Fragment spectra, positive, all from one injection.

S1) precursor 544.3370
104.108 19
146.980 18
184.072 100
185.077 7
240.102 5
289.753 4
291.234 3
296.341 5
300.283 4
313.209 4
313.280 4
321.229 3
339.286 16
340.289 4
361.267 4
374.217 5
380.275 3
443.480 4
485.262 15 C23H43NaO7P+ loss of C3H9N
486.265 13
487.268 5
544.331 4 C26H52NNaO7P+ (precursor)
Identity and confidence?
Ion formula C26H52NNaO7P+; adduct and structure open. Likely class: Glycerophospholipids. Observed at 6.6 min.

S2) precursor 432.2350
105.068 10
107.085 13 C8H11+
111.045 9 C6H7O2+
116.075 10
119.084 100 C9H11+
120.088 17
133.064 36 C9H9O+
135.080 63 C9H11O+
137.045 69 C4H9O5+
143.086 11 C11H11+
151.072 9
165.049 9
180.002 11
199.111 11 C14H15O+
215.050 9
232.124 9
235.089 9
258.281 10
301.086 9
319.151 11 C18H23O5+
339.219 11 C22H29NO2+•
399.214 10
Which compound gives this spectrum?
Ion formula C24H34NO6+; adduct and structure open. Observed at 5.8 min.

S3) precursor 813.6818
120.080 10 C8H10N+
136.060 15
137.131 10 C10H17+
143.941 11
147.000 10
184.071 100
185.077 17
209.121 10
239.093 12
277.209 12
302.145 10
327.174 10
437.198 10
500.190 10
547.221 12
605.987 12
644.991 14
665.153 9
667.252 11
670.614 10
686.960 10
702.358 13
Best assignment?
SM 42:2;O2, C47H93N2O6P, [M+H]+; sphingomyelin by its class-specific fragments. Sum composition; the individual chains are not resolved. Observed at 5.0 min.

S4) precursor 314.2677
95.084 8
105.032 8 C7H5O+
105.071 9
106.092 11
107.090 8
109.109 12
114.129 9
121.102 10 C9H13+
124.084 11
128.144 16 C8H18N+
133.058 8
133.098 8
135.118 8
149.059 21
168.108 9
168.137 100 C10H18NO+
169.142 23
186.147 8 C10H20NO2+
186.224 9
226.180 8 C13H24NO2+ loss of C5H12O
239.071 8
263.137 10
What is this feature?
Ion formula C18H36NO3+; adduct and structure open. Observed at 5.2 min.

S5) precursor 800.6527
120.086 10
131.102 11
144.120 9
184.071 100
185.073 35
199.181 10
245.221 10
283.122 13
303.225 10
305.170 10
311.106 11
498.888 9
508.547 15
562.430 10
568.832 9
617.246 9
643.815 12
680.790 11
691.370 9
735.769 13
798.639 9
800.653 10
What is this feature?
Level 3: PC O-38:2 | C46H90NO7P | [M+H]+. Observed at 5.4 min.

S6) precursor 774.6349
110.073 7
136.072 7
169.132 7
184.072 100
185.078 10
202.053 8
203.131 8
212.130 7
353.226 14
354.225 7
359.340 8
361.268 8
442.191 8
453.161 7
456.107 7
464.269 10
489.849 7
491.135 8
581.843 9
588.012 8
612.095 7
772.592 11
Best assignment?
[M+H]+ of PC O-36:1, C44H88NO7P (rule-based lipid annotation). Only the total of carbons and double bonds is known. Observed at 5.0 min.

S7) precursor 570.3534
95.051 5
104.108 12 C5H14NO+
113.096 5 C7H13O+
124.997 5
133.089 5
166.056 5
167.145 7
172.056 5
184.072 100
185.077 10
228.272 9
268.179 5
295.240 5
301.137 7
321.236 5
337.198 5
337.242 5
339.231 5
345.318 6
449.195 5
567.595 6
570.353 7 C30H53NO7P+ (precursor)
What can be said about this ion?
Level 3: LPC 22:5 | C30H52NO7P | [M+H]+. Observed at 6.5 min.

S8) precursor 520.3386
103.992 7
104.107 11 C5H14NO+
125.003 7
173.023 5
175.982 5
184.073 100
221.000 5
258.113 7 C15H16NO3+
258.949 6
277.107 6
291.088 6
303.221 5
320.194 6
325.206 6
337.270 9
339.286 8 C21H39O3+
357.229 6
360.098 5
457.292 5
506.300 5
517.720 6
520.333 5 C26H51NO7P+ (precursor)
Which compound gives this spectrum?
lysophosphatidylcholine; LPC 18:2; C26H50NO7P; [M+H]+. Observed at 5.7 min.

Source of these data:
Organism or sample type: Homo sapiens
Instrument: maXis
Clinical group: cystic fibrosis
Treatment: culture in medium at set pH
Dose: pH 7
Material: cystic fibrosis sputum
Study: WinCF pH Experiment Dec 2015
Tags: Cystic Fibrosis
Accession: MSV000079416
